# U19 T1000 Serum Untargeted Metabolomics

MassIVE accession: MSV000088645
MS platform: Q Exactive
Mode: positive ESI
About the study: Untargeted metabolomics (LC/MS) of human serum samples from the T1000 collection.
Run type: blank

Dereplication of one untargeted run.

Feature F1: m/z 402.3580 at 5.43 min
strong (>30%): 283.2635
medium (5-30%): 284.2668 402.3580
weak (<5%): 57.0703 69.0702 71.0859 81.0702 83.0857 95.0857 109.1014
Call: The ion is C23H48NO4+.
Peak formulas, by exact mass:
m/z 402.3580 C23H48NO4+ precursor
m/z 283.2635 C18H35O2+

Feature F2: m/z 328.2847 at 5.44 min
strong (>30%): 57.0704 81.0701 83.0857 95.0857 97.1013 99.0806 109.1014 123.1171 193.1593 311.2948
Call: The ion is C19H38NO3+.
Peak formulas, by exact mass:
m/z 109.1014 C8H13+
m/z 99.0806 C6H11O+
m/z 97.1013 C7H13+
m/z 95.0857 C7H11+
m/z 83.0857 C6H11+
m/z 81.0701 C6H9+
m/z 57.0704 C4H9+

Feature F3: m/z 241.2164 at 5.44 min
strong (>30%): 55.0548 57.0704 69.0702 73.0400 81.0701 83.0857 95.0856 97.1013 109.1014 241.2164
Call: The ion is C15H29O2+.
Peak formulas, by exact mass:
m/z 241.2164 C15H29O2+ precursor
m/z 109.1014 C8H13+
m/z 97.1013 C7H13+
m/z 95.0856 C7H11+
m/z 83.0857 C6H11+
m/z 81.0701 C6H9+
m/z 69.0702 C5H9+
m/z 57.0704 C4H9+
m/z 55.0548 C4H7+

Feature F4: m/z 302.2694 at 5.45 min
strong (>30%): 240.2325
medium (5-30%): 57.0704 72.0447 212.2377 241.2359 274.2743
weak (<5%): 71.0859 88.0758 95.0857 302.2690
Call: C17H36NO3+; most likely C17H35NO3 as [M+H]+. No structure assigned.
Peak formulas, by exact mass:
m/z 302.2690 C17H36NO3+ precursor
m/z 274.2743 C16H36NO2+ (loss of CO)
m/z 240.2325 C15H30NO+ (loss of C2H6O2)
m/z 212.2377 C14H30N+ (loss of C3H6O3)
m/z 72.0447 C3H6NO+
m/z 57.0704 C4H9+

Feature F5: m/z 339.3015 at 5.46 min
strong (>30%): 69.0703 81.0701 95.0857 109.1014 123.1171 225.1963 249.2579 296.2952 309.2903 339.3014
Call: Ion formula probably C20H39N2O2+. This ion alone may not settle the call.
Peak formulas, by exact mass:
m/z 339.3014 C20H39N2O2+ precursor
m/z 309.2903 C19H37N2O+ (loss of CH2O)
m/z 296.2952 C19H38NO+ (loss of HNCO)
m/z 249.2579 C18H33+ (loss of C2H6N2O2)
m/z 225.1963 C13H25N2O+
m/z 109.1014 C8H13+
m/z 95.0857 C7H11+
m/z 81.0701 C6H9+
m/z 69.0703 C5H9+

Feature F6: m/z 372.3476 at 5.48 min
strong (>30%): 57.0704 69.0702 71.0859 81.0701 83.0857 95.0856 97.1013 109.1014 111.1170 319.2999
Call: Level 3: related to FA 22:1 amide, with +H2O2 (+34.0055 Da). Ion C22H46NO3+, neutral C22H45NO3. Treat the relationship as a lead only.
Peak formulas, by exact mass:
m/z 111.1170 C8H15+
m/z 109.1014 C8H13+
m/z 97.1013 C7H13+
m/z 95.0856 C7H11+
m/z 83.0857 C6H11+
m/z 81.0701 C6H9+
m/z 71.0859 C5H11+
m/z 69.0702 C5H9+
m/z 57.0704 C4H9+

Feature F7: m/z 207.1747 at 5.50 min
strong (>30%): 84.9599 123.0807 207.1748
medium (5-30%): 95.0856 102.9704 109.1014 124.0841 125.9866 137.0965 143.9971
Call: The ion is C14H23O+.
Peak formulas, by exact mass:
m/z 207.1748 C14H23O+ precursor
m/z 137.0965 C9H13O+ (loss of C5H10)
m/z 123.0807 C8H11O+ (loss of C6H12)
m/z 109.1014 C8H13+ (loss of C6H10O)
m/z 95.0856 C7H11+

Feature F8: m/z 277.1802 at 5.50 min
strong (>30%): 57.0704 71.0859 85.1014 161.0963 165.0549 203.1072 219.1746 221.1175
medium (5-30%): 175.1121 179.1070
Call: The ion is C17H25O3+.
Peak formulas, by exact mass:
m/z 221.1175 C13H17O3+ (loss of C4H8)
m/z 219.1746 C15H23O+ (loss of C2H2O2)
m/z 203.1072 C13H15O2+ (loss of C4H10O)
m/z 179.1070 C11H15O2+ (loss of C6H10O)
m/z 175.1121 C12H15O+
m/z 165.0549 C9H9O3+
m/z 161.0963 C11H13O+
m/z 85.1014 C6H13+
m/z 71.0859 C5H11+
m/z 57.0704 C4H9+

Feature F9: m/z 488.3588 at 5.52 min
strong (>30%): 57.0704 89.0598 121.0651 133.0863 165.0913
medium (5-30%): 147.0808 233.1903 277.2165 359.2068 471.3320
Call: The ion is C26H50NO7+. Class: Benzene and substituted derivatives.
Peak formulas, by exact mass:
m/z 471.3320 C26H47O7+ (loss of NH3)
m/z 359.2068 C18H31O7+
m/z 233.1903 C16H25O+
m/z 165.0913 C10H13O2+
m/z 147.0808 C10H11O+
m/z 121.0651 C8H9O+
m/z 57.0704 C4H9+

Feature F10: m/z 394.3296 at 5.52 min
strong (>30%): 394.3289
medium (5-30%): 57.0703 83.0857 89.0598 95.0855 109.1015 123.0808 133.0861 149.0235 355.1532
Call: The ion is C22H45NNaO3+. This ion alone may not settle the call.
Peak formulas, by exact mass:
m/z 394.3289 C22H45NNaO3+ precursor
m/z 123.0808 C8H11O+
m/z 109.1015 C8H13+
m/z 95.0855 C7H11+
m/z 83.0857 C6H11+
m/z 57.0703 C4H9+

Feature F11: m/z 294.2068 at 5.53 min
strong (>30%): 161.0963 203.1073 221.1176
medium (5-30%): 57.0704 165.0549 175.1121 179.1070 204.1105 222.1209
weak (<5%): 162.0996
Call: The ion is C17H28NO3+.
Peak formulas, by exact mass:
m/z 221.1176 C13H17O3+ (loss of C4H11N)
m/z 179.1070 C11H15O2+
m/z 175.1121 C12H15O+
m/z 165.0549 C9H9O3+
m/z 161.0963 C11H13O+
m/z 57.0704 C4H9+

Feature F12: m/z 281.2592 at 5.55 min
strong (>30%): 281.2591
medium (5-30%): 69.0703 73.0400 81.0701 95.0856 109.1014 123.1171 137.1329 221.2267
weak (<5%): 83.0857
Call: The ion is C17H33N2O+. This ion alone may not settle the call.
Peak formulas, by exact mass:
m/z 281.2591 C17H33N2O+ precursor
m/z 221.2267 C16H29+ (loss of CH4N2O)
m/z 137.1329 C10H17+
m/z 109.1014 C8H13+
m/z 95.0856 C7H11+
m/z 83.0857 C6H11+
m/z 81.0701 C6H9+
m/z 73.0400 C2H5N2O+
m/z 69.0703 C5H9+

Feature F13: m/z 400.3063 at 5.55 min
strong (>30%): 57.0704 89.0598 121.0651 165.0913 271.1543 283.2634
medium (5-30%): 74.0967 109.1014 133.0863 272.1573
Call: The ion is C22H42NO5+. Class: Benzene and substituted derivatives.
Peak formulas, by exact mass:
m/z 283.2634 C18H35O2+
m/z 271.1543 C14H23O5+
m/z 165.0913 C10H13O2+
m/z 121.0651 C8H9O+
m/z 109.1014 C8H13+
m/z 57.0704 C4H9+

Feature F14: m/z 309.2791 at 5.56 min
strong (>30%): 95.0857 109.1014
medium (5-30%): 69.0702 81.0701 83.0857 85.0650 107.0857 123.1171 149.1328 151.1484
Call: The ion is C20H37O2+.
Peak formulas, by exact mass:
m/z 151.1484 C11H19+
m/z 149.1328 C11H17+
m/z 109.1014 C8H13+
m/z 107.0857 C8H11+
m/z 95.0857 C7H11+
m/z 85.0650 C5H9O+
m/z 83.0857 C6H11+
m/z 81.0701 C6H9+
m/z 69.0702 C5H9+

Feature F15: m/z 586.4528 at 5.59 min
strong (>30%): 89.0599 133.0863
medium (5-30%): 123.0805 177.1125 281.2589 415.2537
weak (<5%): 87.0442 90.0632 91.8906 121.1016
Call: C29H64NO10+; most likely C29H60O10 as [M+NH4]+. No structure assigned. Class: Organooxygen compounds.
Peak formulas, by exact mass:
m/z 415.2537 C18H39O10+
m/z 177.1125 C8H17O4+
m/z 133.0863 C6H13O3+
m/z 123.0805 C8H11O+
m/z 89.0599 C4H9O2+
Ranked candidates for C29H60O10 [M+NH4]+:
CCCCCCCCCCCOCCOCCOCCOCCOCCOCCOCCOCCOCCO (0.17)
CCCCCCCCCC(C)OCCOCCOCCOCCOCCOCCOCCOCCOCCO (in silico) (0.05)
other (0.78)

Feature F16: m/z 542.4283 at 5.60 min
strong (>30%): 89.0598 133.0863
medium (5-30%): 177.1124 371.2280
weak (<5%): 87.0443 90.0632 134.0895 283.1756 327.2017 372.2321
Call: C27H60NO9+; most likely C27H56O9 as [M+NH4]+. No structure assigned. Class: Organooxygen compounds.
Peak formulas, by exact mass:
m/z 371.2280 C16H35O9+
m/z 283.1756 C12H27O7+
m/z 177.1124 C8H17O4+
m/z 133.0863 C6H13O3+
m/z 89.0598 C4H9O2+
Ranked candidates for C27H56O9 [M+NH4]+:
CCCCCCCCCCCOCCOCCOCCOCCOCCOCCOCCOCCO (0.18)
CCCCCCCCCC(C)OCCOCCOCCOCCOCCOCCOCCOCCO (in silico) (0.10)
CCCCCCCCC(CC)OCCOCCOCCOCCOCCOCCOCCOCCO (in silico) (0.04)
other (0.68)

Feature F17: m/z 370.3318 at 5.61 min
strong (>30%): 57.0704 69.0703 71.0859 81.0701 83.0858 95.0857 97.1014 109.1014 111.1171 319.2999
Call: The ion is C22H44NO3+.
Peak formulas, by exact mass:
m/z 111.1171 C8H15+
m/z 109.1014 C8H13+
m/z 97.1014 C7H13+
m/z 95.0857 C7H11+
m/z 83.0858 C6H11+
m/z 81.0701 C6H9+
m/z 71.0859 C5H11+
m/z 69.0703 C5H9+
m/z 57.0704 C4H9+

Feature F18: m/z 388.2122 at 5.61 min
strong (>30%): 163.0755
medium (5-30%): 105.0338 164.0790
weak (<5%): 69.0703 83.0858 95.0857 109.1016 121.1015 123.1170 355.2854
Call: The ion is C22H30NO5+.
Peak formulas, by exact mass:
m/z 163.0755 C10H11O2+
m/z 105.0338 C7H5O+

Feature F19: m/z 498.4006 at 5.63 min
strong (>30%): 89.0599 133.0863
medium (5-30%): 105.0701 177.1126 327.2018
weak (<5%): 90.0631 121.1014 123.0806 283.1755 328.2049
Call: C25H56NO8+; most likely C25H52O8 as [M+NH4]+. No structure assigned. Class: Organooxygen compounds.
Peak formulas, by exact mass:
m/z 327.2018 C14H31O8+
m/z 177.1126 C8H17O4+
m/z 133.0863 C6H13O3+
m/z 105.0701 C8H9+
m/z 89.0599 C4H9O2+
Ranked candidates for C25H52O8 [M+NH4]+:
CCCCCCCCCCCOCCOCCOCCOCCOCCOCCOCCO (0.10)
CCCCCCCCCC(C)OCCOCCOCCOCCOCCOCCOCCO (in silico) (0.03)
other (0.87)

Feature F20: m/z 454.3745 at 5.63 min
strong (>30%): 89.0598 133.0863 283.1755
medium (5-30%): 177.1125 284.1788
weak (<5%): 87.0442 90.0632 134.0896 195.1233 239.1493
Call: C23H52NO7+; most likely C23H48O7 as [M+NH4]+. No structure assigned. Class: Organooxygen compounds.
Peak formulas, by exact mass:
m/z 283.1755 C12H27O7+
m/z 177.1125 C8H17O4+
m/z 133.0863 C6H13O3+
m/z 89.0598 C4H9O2+
Ranked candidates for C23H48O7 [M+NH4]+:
CCCCCCCCCCCOCCOCCOCCOCCOCCOCCO (0.13)
CCCCCCCCCC(C)OCCOCCOCCOCCOCCOCCO (in silico) (0.11)
CCCCCCC(CCCC)OCCOCCOCCOCCOCCOCCO (0.03)
CCCCCCCCC(CC)OCCOCCOCCOCCOCCOCCO (in silico) (0.03)
other (0.70)

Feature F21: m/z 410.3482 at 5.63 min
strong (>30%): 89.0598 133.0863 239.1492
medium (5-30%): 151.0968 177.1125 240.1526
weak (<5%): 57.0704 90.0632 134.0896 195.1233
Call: C21H48NO6+; most likely C21H44O6 as [M+NH4]+. No structure assigned. Class: Organooxygen compounds.
Peak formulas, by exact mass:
m/z 239.1492 C10H23O6+
m/z 195.1233 C8H19O5+
m/z 151.0968 C6H15O4+
Ranked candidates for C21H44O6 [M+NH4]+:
2-[2-[2-[2-(2-undecoxyethoxy)ethoxy]ethoxy]ethoxy]ethanol, CCCCCCCCCCCOCCOCCOCCOCCOCCO (0.43)
CCCCCCCCCC(C)OCCOCCOCCOCCOCCO (0.19)
CCCCCCCCC(CC)OCCOCCOCCOCCOCCO (0.06)
other (0.32)

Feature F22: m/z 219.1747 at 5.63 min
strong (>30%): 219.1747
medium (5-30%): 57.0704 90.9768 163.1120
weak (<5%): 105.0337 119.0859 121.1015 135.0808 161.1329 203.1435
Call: The ion is C15H23O+.
Peak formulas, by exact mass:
m/z 219.1747 C15H23O+ precursor
m/z 203.1435 C14H19O+ (loss of CH4)
m/z 163.1120 C11H15O+ (loss of C4H8)
m/z 161.1329 C12H17+ (loss of C3H6O)
m/z 135.0808 C9H11O+ (loss of C6H12)
m/z 119.0859 C9H11+
m/z 105.0337 C7H5O+
m/z 57.0704 C4H9+

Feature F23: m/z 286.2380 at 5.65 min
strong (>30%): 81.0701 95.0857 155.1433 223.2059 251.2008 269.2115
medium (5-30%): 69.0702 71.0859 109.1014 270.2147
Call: The ion is C16H32NO3+.
Peak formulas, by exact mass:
m/z 269.2115 C16H29O3+ (loss of NH3)
m/z 251.2008 C16H27O2+ (loss of H2O + NH3)
m/z 223.2059 C15H27O+ (loss of CH5NO2)
m/z 155.1433 C10H19O+
m/z 109.1014 C8H13+
m/z 95.0857 C7H11+
m/z 81.0701 C6H9+
m/z 71.0859 C5H11+
m/z 69.0702 C5H9+

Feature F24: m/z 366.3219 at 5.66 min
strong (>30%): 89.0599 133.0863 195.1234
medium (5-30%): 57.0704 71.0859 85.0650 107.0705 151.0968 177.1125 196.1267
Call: C19H44NO5+; most likely C19H40O5 as [M+NH4]+. No structure assigned. Class: Organooxygen compounds.
Peak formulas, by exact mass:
m/z 195.1234 C8H19O5+
m/z 151.0968 C6H15O4+
m/z 107.0705 C4H11O3+
m/z 85.0650 C5H9O+
m/z 71.0859 C5H11+
m/z 57.0704 C4H9+
Ranked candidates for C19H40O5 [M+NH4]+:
2-[2-[2-(2-undecoxyethoxy)ethoxy]ethoxy]ethanol, CCCCCCCCCCCOCCOCCOCCOCCO (0.49)
other (0.51)

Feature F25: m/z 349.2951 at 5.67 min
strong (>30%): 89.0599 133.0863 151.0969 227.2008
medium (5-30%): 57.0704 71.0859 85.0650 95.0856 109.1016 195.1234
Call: C19H41O5+; most likely C19H40O5 as [M+H]+. No structure assigned. Class: Organooxygen compounds.
Peak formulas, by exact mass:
m/z 195.1234 C8H19O5+
m/z 151.0969 C6H15O4+
m/z 109.1016 C8H13+
m/z 95.0856 C7H11+
m/z 85.0650 C5H9O+
m/z 71.0859 C5H11+
m/z 57.0704 C4H9+
Ranked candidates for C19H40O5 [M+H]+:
2-[2-[2-(2-undecoxyethoxy)ethoxy]ethoxy]ethanol, CCCCCCCCCCCOCCOCCOCCOCCO (0.54)
2-[2-[2-[2-(3-methyldecoxy)ethoxy]ethoxy]ethoxy]ethanol, CCCCCCCC(C)CCOCCOCCOCCOCCO (0.05)
other (0.41)

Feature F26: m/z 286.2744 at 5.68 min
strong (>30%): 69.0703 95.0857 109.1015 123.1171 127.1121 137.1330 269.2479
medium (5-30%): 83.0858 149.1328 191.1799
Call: C17H36NO2+; most likely C17H32O2 as [M+NH4]+. No structure assigned.
Peak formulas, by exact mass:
m/z 269.2479 C17H33O2+ (loss of NH3)
m/z 191.1799 C14H23+ (loss of C3H13NO2)
m/z 149.1328 C11H17+
m/z 137.1330 C10H17+
m/z 127.1121 C8H15O+
m/z 109.1015 C8H13+
m/z 95.0857 C7H11+
m/z 83.0858 C6H11+
m/z 69.0703 C5H9+

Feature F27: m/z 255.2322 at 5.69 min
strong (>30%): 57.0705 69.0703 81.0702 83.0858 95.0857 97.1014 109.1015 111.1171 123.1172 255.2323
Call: The ion is C16H31O2+.
Peak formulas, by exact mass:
m/z 255.2323 C16H31O2+ precursor
m/z 111.1171 C8H15+
m/z 109.1015 C8H13+
m/z 97.1014 C7H13+
m/z 95.0857 C7H11+
m/z 83.0858 C6H11+
m/z 81.0702 C6H9+
m/z 69.0703 C5H9+
m/z 57.0705 C4H9+

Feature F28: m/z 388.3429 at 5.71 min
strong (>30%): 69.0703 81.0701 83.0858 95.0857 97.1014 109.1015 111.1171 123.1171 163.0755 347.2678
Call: C22H46NO4+; most likely C22H42O4 as [M+NH4]+. No structure assigned.
Peak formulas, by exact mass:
m/z 111.1171 C8H15+
m/z 109.1015 C8H13+
m/z 97.1014 C7H13+
m/z 95.0857 C7H11+
m/z 83.0858 C6H11+
m/z 81.0701 C6H9+
m/z 69.0703 C5H9+

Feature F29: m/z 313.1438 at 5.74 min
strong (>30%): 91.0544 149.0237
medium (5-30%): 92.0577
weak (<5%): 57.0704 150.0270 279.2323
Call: Benzyl butyl phthalate, CCCCOC(=O)c1ccccc1C(=O)OCc1ccccc1 or a close isomer (C19H20O4, [M+H]+). Class: Benzene and substituted derivatives.
Peak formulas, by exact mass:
m/z 149.0237 C8H5O3+
m/z 91.0544 C7H7+
Ranked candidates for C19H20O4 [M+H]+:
Benzyl butyl phthalate, CCCCOC(=O)c1ccccc1C(=O)OCc1ccccc1 (0.94)
other (0.06)

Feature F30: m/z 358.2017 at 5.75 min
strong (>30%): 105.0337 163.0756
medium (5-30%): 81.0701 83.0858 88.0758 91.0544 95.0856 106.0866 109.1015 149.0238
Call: The ion is C21H28NO4+.
Peak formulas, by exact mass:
m/z 163.0756 C10H11O2+
m/z 149.0238 C8H5O3+
m/z 109.1015 C8H13+
m/z 105.0337 C7H5O+
m/z 95.0856 C7H11+
m/z 91.0544 C7H7+
m/z 83.0858 C6H11+
m/z 81.0701 C6H9+
